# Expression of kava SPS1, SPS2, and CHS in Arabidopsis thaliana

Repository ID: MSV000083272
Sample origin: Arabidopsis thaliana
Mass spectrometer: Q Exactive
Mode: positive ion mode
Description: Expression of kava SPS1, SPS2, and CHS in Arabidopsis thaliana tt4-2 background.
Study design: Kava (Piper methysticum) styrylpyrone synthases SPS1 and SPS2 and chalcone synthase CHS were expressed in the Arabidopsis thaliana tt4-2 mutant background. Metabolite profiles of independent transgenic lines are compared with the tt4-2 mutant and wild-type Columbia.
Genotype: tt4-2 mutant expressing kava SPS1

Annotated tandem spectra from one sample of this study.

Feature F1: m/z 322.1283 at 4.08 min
56.050 54 C3H6N+
74.060 212 C3H8NO+
102.055 372 C4H8NO2+
120.066 772 C4H10NO3+
160.052 43
161.060 818 C10H9O2+
175.075 999 C11H11O2+
177.091 43 C11H13O2+
203.070 188 C12H11O3+
276.123 52 C15H18NO4+ loss of CH2O2
304.118 41 C16H18NO5+ loss of H2O
Result: C16H20NO6+; most likely C16H19NO6 as [M+H]+. No structure assigned. (p = 0.79)

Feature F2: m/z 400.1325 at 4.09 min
130.065 47 C9H8N+
150.055 80 C8H8NO2+
152.071 334 C8H10NO2+
176.094 57
219.076 73 C11H11N2O3+
227.085 245
237.087 102 C11H13N2O4+
271.075 999
Result: Formula only (level 4): C20H21N3O4S, [M+H]+.

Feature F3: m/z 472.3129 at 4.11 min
72.081 136 C4H10N+
86.096 658 C5H12N+
118.086 124 C5H12NO2+
130.050 161 C5H8NO3+
147.076 999 C5H11N2O3+
185.165 673 C10H21N2O+
213.160 610 C11H21N2O2+
243.133 133 C11H19N2O4+
260.160 601 C11H22N3O4+
Result: C22H42N5O6+; most likely C22H41N5O6 as [M+H]+. No structure assigned. (p = 0.99)

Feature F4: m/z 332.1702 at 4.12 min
75.044 44 C3H7O2+
137.060 823 C8H9O2+
145.065 65 C10H9O+
163.075 708 C10H11O2+
175.076 40 C11H11O2+
177.091 254 C11H13O2+
201.091 68 C13H13O2+
205.086 999 C12H13O3+
211.097 127 C11H15O4+
223.096 356 C12H15O4+
237.112 310 C13H17O4+ loss of C2H9NO3
279.123 568 C15H19O5+ loss of 2 H2O + NH3
297.133 381 C15H21O6+ loss of H2O + NH3
Result: C15H26NO7+; most likely C15H22O7 as [M+NH4]+. No structure assigned. (p = 1.00)

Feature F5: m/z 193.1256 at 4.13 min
55.054 50 C4H7+
59.049 59 C3H7O+
69.070 999 C5H9+
111.117 195 C8H15+ loss of CH6O2S
133.065 67
161.060 80
175.115 232 C9H19OS+ loss of H2O
193.126 183 C9H21O2S+ (precursor)
Result: C9H21O2S+; most likely C9H20O2S as [M+H]+. No structure assigned. (p = 0.91).
Candidates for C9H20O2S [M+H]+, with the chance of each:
- C[S+]([O-])CCCCCCCCO (in silico): 9%
- CCCCCC(O)CC[S+](C)[O-] (in silico): 4%
- something else: 87%

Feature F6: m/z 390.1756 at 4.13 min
153.055 999 C8H9O3+
193.086 112 C11H13O3+
211.096 141 C11H15O4+
Result: C17H28NO9+; most likely C17H24O9 as [M+NH4]+. No structure assigned. (p = 0.99)

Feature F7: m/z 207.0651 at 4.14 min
91.054 95 C7H7+
119.049 442 C8H7O+ loss of C3H4O3
147.044 567 C9H7O2+ loss of C2H4O2
157.039 41
175.039 999 C10H7O3+ loss of CH4O
179.071 44 C10H11O3+ loss of CO
192.042 179 C10H8O4+•
207.065 505 C11H11O4+ (precursor)
Result: Composition C11H11O4+; not identified further. (p = 1.00)

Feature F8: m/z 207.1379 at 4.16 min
67.054 96 C5H7+
85.065 138 C5H9O+
95.086 999 C7H11+
107.086 89 C8H11+
113.060 80 C6H9O2+ loss of C7H10
119.086 141 C9H11+ loss of C4H8O2
121.101 81 C9H13+ loss of C4H6O2
123.080 595 C8H11O+ loss of C5H8O
135.117 119 C10H15+ loss of C3H4O2
147.117 91 C11H15+ loss of C2H4O2
149.096 272 C10H13O+ loss of C3H6O
151.148 40 C11H19+ loss of C2O2
161.132 151 C12H17+ loss of CH2O2
165.127 90 C11H17O+ loss of C2H2O
189.127 156 C13H17O+ loss of H2O
207.138 146 C13H19O2+ (precursor)
Result: Composition C13H19O2+; not identified further. (p = 1.00)

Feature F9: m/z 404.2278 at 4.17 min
85.028 49 C4H5O2+
85.065 52 C5H9O+
95.086 170 C7H11+
113.060 109 C6H9O2+
119.086 57 C9H11+
123.080 171 C8H11O+
135.081 47 C9H11O+
135.117 125 C10H15+
147.117 58 C11H15+
149.096 183 C10H13O+
151.148 51 C11H19+
161.133 95 C12H17+
163.112 61 C11H15O+
165.128 59 C11H17O+
171.117 98 C13H15+
175.039 117 C10H7O3+
179.143 40 C12H19O+
189.127 215 C13H17O+
207.065 999 C11H11O4+
207.138 574 C13H19O2+
225.076 94
Result: C19H34NO8+; most likely C19H30O8 as [M+NH4]+. No structure assigned. (p = 0.93)

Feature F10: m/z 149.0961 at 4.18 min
57.034 69 C3H5O+ loss of C7H8
59.049 13 C3H7O+ loss of C7H6
61.011 14
69.034 28 C4H5O+ loss of C6H8
75.044 101
79.054 17 C6H7+ loss of C4H6O
87.044 89
89.940 15
91.054 62 C7H7+ loss of C3H6O
93.070 65 C7H9+ loss of C3H4O
105.070 67 C8H9+ loss of C2H4O
107.950 50
119.070 16
121.065 80 C8H9O+ loss of C2H4
121.101 196 C9H13+ loss of CO
125.961 27
129.070 21
130.967 55
131.086 115 C10H11+ loss of H2O
147.080 17
149.096 999 C10H13O+ (precursor)
Result: Composition C10H13O+; not identified further. (p = 1.00)

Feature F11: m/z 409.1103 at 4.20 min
185.042 167 C6H10NaO5+
246.050 106 C11H11NaO5+•
247.058 856 C11H12NaO5+
409.110 999 C17H22NaO10+ (precursor)
Result: C17H22NaO10+; most likely C17H22O10 as [M+Na]+. No structure assigned. (p = 1.00).
Candidates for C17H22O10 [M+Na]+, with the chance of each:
- Sinapic acid O-glucoside, COc1cc(C=CC(=O)O)cc(OC)c1OC1OC(CO)C(O)C(O)C1O: 48%
- Sinapoylhexoside, COc1cc(C=CC(=O)OC2OC(CO)C(O)C(O)C2O)cc(OC)c1O: 3%
- something else: 49%

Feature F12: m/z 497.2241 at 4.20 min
87.055 50 C3H7N2O+
132.102 81 C6H14NO2+
136.076 149 C8H10NO+
178.086 68 C10H12NO2+
201.123 110 C9H17N2O3+
212.092 43 C10H14NO4+
223.108 999 C11H15N2O3+
247.129 106 C10H19N2O5+
251.102 115 C12H15N2O4+
279.098 68 C13H15N2O5+
Result: C22H33N4O9+; most likely C22H32N4O9 as [M+H]+. No structure assigned. (p = 1.00)

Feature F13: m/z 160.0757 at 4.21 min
117.057 282 C8H7N+•
128.050 233 C9H6N+ loss of CH4O
129.057 72
145.052 887 C9H7NO+•
146.060 98 C9H8NO+ loss of CH2
160.076 999 C10H10NO+ (precursor)
Result: Composition C10H10NO+; not identified further. (p = 0.99)

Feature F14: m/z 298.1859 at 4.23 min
57.070 224 C4H9+
63.044 537 C2H7O2+
85.028 225 C4H5O2+
97.029 57 C5H5O2+
119.107 999 C6H15O2+
127.039 81 C6H7O3+
145.049 100 C6H9O4+
216.123 101 C10H18NO4+ loss of C2H10O3
Result: C12H28NO7+; most likely C12H24O7 as [M+NH4]+. No structure assigned. (p = 1.00).
Candidates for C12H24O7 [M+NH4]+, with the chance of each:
- 2-(2-butoxyethoxy)-6-(hydroxymethyl)oxane-3,4,5-triol, CCCCOCCOC1OC(CO)C(O)C(O)C1O (in silico): 19%
- something else: 81%

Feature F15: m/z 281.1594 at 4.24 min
57.070 999 C4H9+
63.044 920 C2H7O2+
85.029 340 C4H5O2+
97.028 45 C5H5O2+
101.096 47 C6H13O+
119.107 857 C6H15O2+
127.039 67 C6H7O3+
Result: C12H25O7+; most likely C12H24O7 as [M+H]+. No structure assigned. Likely class: Organooxygen compounds. (p = 0.99).
Candidates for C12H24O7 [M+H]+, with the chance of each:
- 2-(2-butoxyethoxy)-6-(hydroxymethyl)oxane-3,4,5-triol, CCCCOCCOC1OC(CO)C(O)C(O)C1O (in silico): 22%
- something else: 78%

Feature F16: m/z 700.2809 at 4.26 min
85.028 41 C4H5O2+
137.060 470 C8H9O2+
175.075 999 C11H11O2+
187.075 230 C12H11O2+
189.091 71 C12H13O2+
205.086 165 C12H13O3+
217.086 53 C13H13O3+
235.096 74 C13H15O4+
271.096 53 C16H15O4+
291.102 86 C19H15O3+
311.128 43 C19H19O4+
323.128 55 C20H19O4+
Result: C32H42O16, seen as [M+NH4]+. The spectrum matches Pinoresinol diglucoside, COc1cc(C2OCC3C(c4ccc(OC5OC(CO)C(O)C(O)C5O)c(OC)c4)OCC23)ccc1OC1OC(CO)C(O)C(O)C1O (MSI level 2). Isomers are not excluded.

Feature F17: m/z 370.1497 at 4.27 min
84.044 215 C4H6NO+
102.055 349 C4H8NO2+
130.050 754 C5H8NO3+
131.049 136 C9H7O+
137.060 941 C8H9O2+
145.065 62 C10H9O+
148.060 999 C5H10NO4+
163.075 678 C10H11O2+
177.091 185 C11H13O2+
205.086 423 C12H13O3+
Result: Composition C17H24NO8+; not identified further. (p = 1.00)

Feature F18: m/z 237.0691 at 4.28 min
147.068 153 C9H9NO+•
160.076 999 C10H10NO+ loss of CH3NOS
186.079 60
203.040 52
204.048 116
Result: C11H13N2O2S+; most likely C11H12N2O2S as [M+H]+. No structure assigned. (p = 1.00)

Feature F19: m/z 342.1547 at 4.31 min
56.050 80 C3H6N+
74.060 304 C3H8NO+
102.055 483 C4H8NO2+
120.066 999 C4H10NO3+
131.049 98 C9H7O+
137.060 741 C8H9O2+
145.064 58 C10H9O+
163.075 420 C10H11O2+
177.091 117 C11H13O2+
205.086 264 C12H13O3+
Result: Composition C16H24NO7+; not identified further. (p = 1.00)

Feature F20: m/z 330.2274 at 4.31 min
76.076 115 C3H10NO+
115.039 42 C5H7O3+
116.107 999 C6H14NO+
123.117 293 C9H15+
161.060 203 C10H9O2+
175.075 96 C11H11O2+
221.081 108
235.096 77
330.227 254 C17H32NO5+ (precursor)
Result: C17H32NO5+; most likely C17H31NO5 as [M+H]+. No structure assigned. Likely class: Fatty Acyls. (p = 0.94).
Candidates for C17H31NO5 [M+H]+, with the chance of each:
- COCCN1C(C)(C)CC(OC(=O)CCCC(=O)O)CC1(C)C (in silico): 9%
- COCCN1C(C)(C)CC(OC(=O)CCC(=O)OC)CC1(C)C (in silico): 6%
- something else: 85%

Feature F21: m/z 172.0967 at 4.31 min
69.070 853 C5H9+
86.096 450 C5H12N+ loss of C3H2O3
98.024 54 C4H4NO2+ loss of C4H10O
104.034 999 C3H6NO3+ loss of C5H8
112.076 225 C6H10NO+ loss of C2H4O2
116.034 178 C4H6NO3+ loss of C4H8
130.967 101
148.977 183
154.086 274 C8H12NO2+ loss of H2O
172.097 718 C8H14NO3+ (precursor)
Result: Composition C8H14NO3+; not identified further. May be an in-source fragment. (p = 0.99)

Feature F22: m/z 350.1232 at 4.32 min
84.044 103 C4H6NO+
102.055 139 C4H8NO2+
130.050 233 C5H8NO3+
148.060 490 C5H10NO4+
161.060 752 C10H9O2+
175.075 999 C11H11O2+
203.070 172 C12H11O3+
Result: C17H20NO7+; most likely C17H19NO7 as [M+H]+. No structure assigned. (p = 0.87)

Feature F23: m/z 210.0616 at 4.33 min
114.037 999 C5H8NS+ loss of C2H8O2S
119.052 95 C5H11OS+ loss of C2H5NOS
146.063 759 C6H12NOS+ loss of CH4OS
178.035 398 C6H12NOS2+ loss of CH4O
Result: C7H16NO2S2+; most likely C7H15NO2S2 as [M+H]+. No structure assigned. (p = 0.95)

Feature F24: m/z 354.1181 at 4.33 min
120.081 69 C8H10N+
147.044 62 C9H7O2+
175.039 472 C10H7O3+
177.102 120
207.065 999 C11H11O4+
Result: Composition C16H20NO8+; not identified further. (p = 1.00)

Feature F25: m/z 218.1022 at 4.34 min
69.070 158 C5H9+
86.096 78 C5H12N+
104.034 423 C3H6NO3+
116.034 112 C4H6NO3+
137.060 138 C8H9O2+ loss of CH7NO3
154.086 113 C8H12NO2+ loss of CH2O2 + H2O
172.097 999 C8H14NO3+ loss of CH2O2
198.054 111
207.060 141
Result: C9H16NO5+; most likely C9H15NO5 as [M+H]+. No structure assigned. (p = 0.97).
Candidates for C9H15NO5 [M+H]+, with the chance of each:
- 2-[(2-carboxyacetyl)amino]-3-methylpentanoic acid, CCC(C)C(NC(=O)CC(=O)O)C(=O)O (in silico): 19%
- something else: 81%
